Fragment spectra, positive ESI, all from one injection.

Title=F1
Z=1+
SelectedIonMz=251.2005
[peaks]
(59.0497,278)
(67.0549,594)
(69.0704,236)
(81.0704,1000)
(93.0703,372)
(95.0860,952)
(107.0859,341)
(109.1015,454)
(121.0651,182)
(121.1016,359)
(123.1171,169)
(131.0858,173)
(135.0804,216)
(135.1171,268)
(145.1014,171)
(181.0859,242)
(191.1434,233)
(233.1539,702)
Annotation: Composition C16H27O2+; not identified further. Confidence 1.00. Elutes at 9.3 min.
Peaks:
- 59.0497 C3H7O+
- 67.0549 C5H7+
- 69.0704 C5H9+
- 81.0704 C6H9+
- 93.0703 C7H9+
- 95.0860 C7H11+
- 107.0859 C8H11+
- 109.1015 C8H13+
- 121.0651 C8H9O+
- 121.1016 C9H13+
- 123.1171 C9H15+
- 131.0858 C10H11+
- 135.0804 C9H11O+
- 135.1171 C10H15+
- 191.1434 C13H19O+

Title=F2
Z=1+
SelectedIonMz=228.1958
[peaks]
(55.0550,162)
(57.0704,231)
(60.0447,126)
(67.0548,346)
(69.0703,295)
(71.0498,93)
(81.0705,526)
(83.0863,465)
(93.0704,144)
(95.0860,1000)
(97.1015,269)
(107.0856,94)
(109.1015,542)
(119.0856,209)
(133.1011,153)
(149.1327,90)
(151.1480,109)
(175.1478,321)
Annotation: Composition C13H26NO2+; not identified further. Confidence 1.00. Elutes at 9.4 min.
Peaks:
- 55.0550 C4H7+
- 57.0704 C4H9+
- 60.0447 C2H6NO+
- 67.0548 C5H7+
- 69.0703 C5H9+
- 71.0498 C4H7O+
- 81.0705 C6H9+
- 83.0863 C6H11+
- 93.0704 C7H9+
- 95.0860 C7H11+
- 97.1015 C7H13+
- 107.0856 C8H11+
- 109.1015 C8H13+
- 119.0856 C9H11+
- 133.1011 C10H13+
- 149.1327 C11H17+
- 151.1480 C11H19+
- 175.1478 C13H19+

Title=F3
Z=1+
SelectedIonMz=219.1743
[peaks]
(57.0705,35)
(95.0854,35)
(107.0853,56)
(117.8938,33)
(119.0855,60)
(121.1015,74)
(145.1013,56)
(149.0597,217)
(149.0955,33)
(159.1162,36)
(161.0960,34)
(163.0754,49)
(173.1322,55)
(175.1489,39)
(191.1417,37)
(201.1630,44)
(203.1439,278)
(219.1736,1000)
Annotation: Composition C15H23O+; not identified further. Confidence 0.99. Elutes at 9.5 min.
Peaks:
- 57.0705 C4H9+
- 95.0854 C7H11+
- 107.0853 C8H11+
- 119.0855 C9H11+
- 121.1015 C9H13+
- 145.1013 C11H13+
- 149.0955 C10H13O+
- 161.0960 C11H13O+
- 173.1322 C13H17+
- 175.1489 C13H19+
- 203.1439 C14H19O+
- 219.1736 precursor

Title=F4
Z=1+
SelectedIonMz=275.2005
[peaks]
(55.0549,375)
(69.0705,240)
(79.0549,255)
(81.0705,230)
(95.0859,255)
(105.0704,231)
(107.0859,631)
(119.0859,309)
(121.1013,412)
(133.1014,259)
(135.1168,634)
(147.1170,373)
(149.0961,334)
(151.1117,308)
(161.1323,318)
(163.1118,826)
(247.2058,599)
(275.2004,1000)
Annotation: Composition C18H27O2+; not identified further. Confidence 1.00. Elutes at 9.7 min.
Peaks:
- 55.0549 C4H7+
- 69.0705 C5H9+
- 79.0549 C6H7+
- 81.0705 C6H9+
- 95.0859 C7H11+
- 105.0704 C8H9+
- 107.0859 C8H11+
- 119.0859 C9H11+
- 121.1013 C9H13+
- 133.1014 C10H13+
- 135.1168 C10H15+
- 147.1170 C11H15+
- 149.0961 C10H13O+
- 151.1117 C10H15O+
- 161.1323 C12H17+
- 163.1118 C11H15O+
- 247.2058 C17H27O+
- 275.2004 precursor

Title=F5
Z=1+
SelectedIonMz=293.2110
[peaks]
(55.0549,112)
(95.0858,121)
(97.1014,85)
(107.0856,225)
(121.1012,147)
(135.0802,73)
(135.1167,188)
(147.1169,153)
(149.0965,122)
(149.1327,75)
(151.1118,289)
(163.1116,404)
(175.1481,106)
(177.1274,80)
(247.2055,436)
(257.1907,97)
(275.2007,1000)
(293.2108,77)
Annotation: Composition C18H29O3+; not identified further. Confidence 1.00. Elutes at 9.7 min.
Peaks:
- 55.0549 C4H7+
- 95.0858 C7H11+
- 97.1014 C7H13+
- 107.0856 C8H11+
- 121.1012 C9H13+
- 135.0802 C9H11O+
- 135.1167 C10H15+
- 147.1169 C11H15+
- 149.0965 C10H13O+
- 149.1327 C11H17+
- 151.1118 C10H15O+
- 163.1116 C11H15O+
- 175.1481 C13H19+
- 177.1274 C12H17O+
- 247.2055 C17H27O+
- 257.1907 C18H25O+
- 275.2007 C18H27O2+
- 293.2108 precursor
Candidates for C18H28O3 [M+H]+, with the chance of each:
- FA 18:4+1O, CCC=CCC1C(=O)C=CC1CCCCCCCC(=O)O: 18%
- 10-OPDA, CCC=CCC1C=CC(=O)C1CCCCCCCC(=O)O: 11%
- other: 71%

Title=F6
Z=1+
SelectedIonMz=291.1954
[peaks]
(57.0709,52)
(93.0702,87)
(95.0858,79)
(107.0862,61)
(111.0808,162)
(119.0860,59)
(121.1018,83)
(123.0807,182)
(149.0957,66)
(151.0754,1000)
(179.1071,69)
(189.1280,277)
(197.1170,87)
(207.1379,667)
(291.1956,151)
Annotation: Composition C18H27O3+; not identified further. Confidence 0.97. Elutes at 9.8 min.
Peaks:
- 57.0709 C4H9+
- 93.0702 C7H9+
- 95.0858 C7H11+
- 107.0862 C8H11+
- 111.0808 C7H11O+
- 119.0860 C9H11+
- 121.1018 C9H13+
- 123.0807 C8H11O+
- 149.0957 C10H13O+
- 151.0754 C9H11O2+
- 179.1071 C11H15O2+
- 189.1280 C13H17O+
- 197.1170 C11H17O3+
- 207.1379 C13H19O2+
- 291.1956 precursor

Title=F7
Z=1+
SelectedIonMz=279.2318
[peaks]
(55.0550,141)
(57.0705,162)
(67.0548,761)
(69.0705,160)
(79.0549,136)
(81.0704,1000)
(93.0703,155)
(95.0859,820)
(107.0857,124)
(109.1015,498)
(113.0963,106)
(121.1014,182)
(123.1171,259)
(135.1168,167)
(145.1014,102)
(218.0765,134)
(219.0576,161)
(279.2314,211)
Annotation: Composition C18H31O2+; not identified further. Class: Fatty Acyls. Confidence 1.00. Elutes at 10.2 min.
Peaks:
- 55.0550 C4H7+
- 57.0705 C4H9+
- 67.0548 C5H7+
- 69.0705 C5H9+
- 79.0549 C6H7+
- 81.0704 C6H9+
- 93.0703 C7H9+
- 95.0859 C7H11+
- 107.0857 C8H11+
- 109.1015 C8H13+
- 113.0963 C7H13O+
- 121.1014 C9H13+
- 123.1171 C9H15+
- 135.1168 C10H15+
- 145.1014 C11H13+
- 279.2314 precursor

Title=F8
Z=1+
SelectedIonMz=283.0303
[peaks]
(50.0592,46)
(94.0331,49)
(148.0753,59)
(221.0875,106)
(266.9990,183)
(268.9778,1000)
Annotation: Unassigned. Elutes at 10.4 min.

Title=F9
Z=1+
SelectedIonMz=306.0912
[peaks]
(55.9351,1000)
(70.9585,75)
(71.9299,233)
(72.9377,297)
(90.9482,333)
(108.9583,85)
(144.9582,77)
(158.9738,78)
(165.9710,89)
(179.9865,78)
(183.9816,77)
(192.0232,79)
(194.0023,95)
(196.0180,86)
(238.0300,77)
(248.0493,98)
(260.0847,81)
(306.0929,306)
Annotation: No confident match or formula. Elutes at 10.4 min.

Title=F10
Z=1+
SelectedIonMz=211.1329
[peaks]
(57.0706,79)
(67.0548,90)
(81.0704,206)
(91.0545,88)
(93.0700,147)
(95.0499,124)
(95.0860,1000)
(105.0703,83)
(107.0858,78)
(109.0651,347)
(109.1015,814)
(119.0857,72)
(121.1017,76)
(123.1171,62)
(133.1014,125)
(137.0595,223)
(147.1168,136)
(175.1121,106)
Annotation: Composition C12H19O3+; not identified further. Confidence 1.00. Elutes at 10.5 min.
Peaks:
- 57.0706 C4H9+
- 67.0548 C5H7+
- 81.0704 C6H9+
- 91.0545 C7H7+
- 93.0700 C7H9+
- 95.0499 C6H7O+
- 95.0860 C7H11+
- 105.0703 C8H9+
- 107.0858 C8H11+
- 109.0651 C7H9O+
- 109.1015 C8H13+
- 119.0857 C9H11+
- 121.1017 C9H13+
- 123.1171 C9H15+
- 133.1014 C10H13+
- 137.0595 C8H9O2+
- 147.1168 C11H15+
- 175.1121 C12H15O+

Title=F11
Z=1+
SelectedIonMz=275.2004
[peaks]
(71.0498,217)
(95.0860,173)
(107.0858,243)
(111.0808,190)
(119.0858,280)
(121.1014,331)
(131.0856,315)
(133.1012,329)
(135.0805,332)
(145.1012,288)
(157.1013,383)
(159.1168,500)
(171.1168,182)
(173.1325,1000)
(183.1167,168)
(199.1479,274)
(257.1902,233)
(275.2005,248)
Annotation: Composition C18H27O2+; not identified further. Class: Prenol lipids. Confidence 1.00. Elutes at 10.5 min.
Peaks:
- 71.0498 C4H7O+
- 95.0860 C7H11+
- 107.0858 C8H11+
- 111.0808 C7H11O+
- 119.0858 C9H11+
- 121.1014 C9H13+
- 131.0856 C10H11+
- 133.1012 C10H13+
- 135.0805 C9H11O+
- 145.1012 C11H13+
- 157.1013 C12H13+
- 159.1168 C12H15+
- 171.1168 C13H15+
- 173.1325 C13H17+
- 199.1479 C15H19+
- 257.1902 C18H25O+
- 275.2005 precursor

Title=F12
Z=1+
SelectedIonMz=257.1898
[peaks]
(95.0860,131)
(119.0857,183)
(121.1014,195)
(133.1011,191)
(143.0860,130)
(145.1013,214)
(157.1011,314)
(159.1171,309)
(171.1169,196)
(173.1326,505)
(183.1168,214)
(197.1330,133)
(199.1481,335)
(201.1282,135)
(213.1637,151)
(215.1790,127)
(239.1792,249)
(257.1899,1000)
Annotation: Composition C18H25O+; not identified further. Class: Prenol lipids. Confidence 1.00. Elutes at 10.8 min.
Peaks:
- 95.0860 C7H11+
- 119.0857 C9H11+
- 121.1014 C9H13+
- 133.1011 C10H13+
- 143.0860 C11H11+
- 145.1013 C11H13+
- 157.1011 C12H13+
- 159.1171 C12H15+
- 171.1169 C13H15+
- 173.1326 C13H17+
- 183.1168 C14H15+
- 197.1330 C15H17+
- 199.1481 C15H19+
- 201.1282 C14H17O+
- 213.1637 C16H21+
- 215.1790 C16H23+
- 239.1792 C18H23+
- 257.1899 precursor

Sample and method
Organism or sample type: Synechococcus elongatus PCC 7942
Mass spectrometer: Q Exactive HF
Study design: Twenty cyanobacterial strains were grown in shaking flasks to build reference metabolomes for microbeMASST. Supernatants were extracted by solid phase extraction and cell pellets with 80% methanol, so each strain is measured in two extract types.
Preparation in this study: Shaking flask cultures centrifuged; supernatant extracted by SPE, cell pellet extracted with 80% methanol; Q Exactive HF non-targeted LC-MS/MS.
Setting: shaking flask culture
Extract: solid phase extraction
Material: culture supernatant
Title: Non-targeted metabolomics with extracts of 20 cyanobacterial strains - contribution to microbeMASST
